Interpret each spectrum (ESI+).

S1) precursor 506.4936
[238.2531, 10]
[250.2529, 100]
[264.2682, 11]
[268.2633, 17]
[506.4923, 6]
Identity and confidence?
C33H64NO2+; most likely C33H65NO3 as [M+H-H2O]+. No structure assigned. Likely class: Sphingolipids. Confidence 0.99.
Annotated peaks: 238.2531 C16H32N+; 250.2529 C17H32N+; 264.2682 C18H34N+; 268.2633 C17H34NO+; 506.4923 C33H64NO2+ precursor

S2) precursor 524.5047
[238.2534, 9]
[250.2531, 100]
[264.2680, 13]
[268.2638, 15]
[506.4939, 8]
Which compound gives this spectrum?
C33H66NO3+; most likely C33H65NO3 as [M+H]+. No structure assigned. Likely class: Sphingolipids. Confidence 0.97.
Annotated peaks: 238.2534 C16H32N+; 250.2531 C17H32N+; 264.2680 C18H34N+; 268.2638 C17H34NO+; 506.4939 C33H64NO2+ (loss of H2O)

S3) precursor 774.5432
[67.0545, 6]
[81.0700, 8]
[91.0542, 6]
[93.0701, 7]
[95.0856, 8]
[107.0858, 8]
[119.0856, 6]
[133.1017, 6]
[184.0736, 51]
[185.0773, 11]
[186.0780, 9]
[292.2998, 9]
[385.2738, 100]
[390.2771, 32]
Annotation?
Ion formula C45H77NO7P+; adduct and structure open. Likely class: Glycerophospholipids. Confidence 0.99.
Annotated peaks: 67.0545 C5H7+; 81.0700 C6H9+; 91.0542 C7H7+; 93.0701 C7H9+; 95.0856 C7H11+; 107.0858 C8H11+; 119.0856 C9H11+; 133.1017 C10H13+; 184.0736 C5H15NO4P+; 292.2998 C20H38N+; 385.2738 C25H37O3+; 390.2771 C20H41NO4P+

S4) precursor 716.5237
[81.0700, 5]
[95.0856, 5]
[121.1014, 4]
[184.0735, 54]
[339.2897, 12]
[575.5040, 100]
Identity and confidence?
Ion formula C39H75NO8P+; adduct and structure open. Likely class: Glycerophospholipids. Confidence 1.00.
Annotated peaks: 81.0700 C6H9+; 95.0856 C7H11+; 121.1014 C9H13+; 184.0735 C5H15NO4P+; 339.2897 C21H39O3+; 575.5040 C37H67O4+

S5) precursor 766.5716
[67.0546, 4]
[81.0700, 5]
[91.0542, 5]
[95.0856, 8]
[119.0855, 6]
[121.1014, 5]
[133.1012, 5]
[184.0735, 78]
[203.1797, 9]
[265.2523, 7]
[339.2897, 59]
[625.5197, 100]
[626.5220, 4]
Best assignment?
[M+H]+ of PC O-36:5, C44H80NO7P (rule-based lipid annotation).
Annotated peaks: 67.0546 C5H7+; 81.0700 C6H9+; 91.0542 C7H7+; 95.0856 C7H11+; 119.0855 C9H11+; 121.1014 C9H13+; 133.1012 C10H13+; 184.0735 C5H15NO4P+; 203.1797 C15H23+; 265.2523 C18H33O+; 339.2897 C21H39O3+

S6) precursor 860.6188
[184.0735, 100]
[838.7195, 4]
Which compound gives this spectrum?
phosphatidylcholine; PC 42:7; C50H86NO8P; [M+H]+.
Annotated peaks: 184.0735 C5H15NO4P+

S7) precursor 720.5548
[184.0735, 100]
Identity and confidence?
[M+H]+ of PC 31:0, C39H78NO8P. Confidence 0.99.
Annotated peaks: 184.0735 C5H15NO4P+

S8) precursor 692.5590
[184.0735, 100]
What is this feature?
[M+H]+ of PC O-30:0, C38H78NO7P. Confidence 0.98.
Annotated peaks: 184.0735 C5H15NO4P+

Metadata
Organism: Homo sapiens
MS platform: Thermo Q Exactive Orbitrap
Study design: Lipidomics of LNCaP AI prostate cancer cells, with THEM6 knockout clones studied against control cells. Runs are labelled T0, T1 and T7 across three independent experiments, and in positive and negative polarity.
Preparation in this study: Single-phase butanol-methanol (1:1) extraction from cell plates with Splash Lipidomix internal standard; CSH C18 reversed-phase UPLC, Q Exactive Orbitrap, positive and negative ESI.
Extract: butanol-methanol (1:1)
Method: positive polarity, reversed-phase C18
Material: LNCaP AI cells
Strain: LNCaP AI
Dataset: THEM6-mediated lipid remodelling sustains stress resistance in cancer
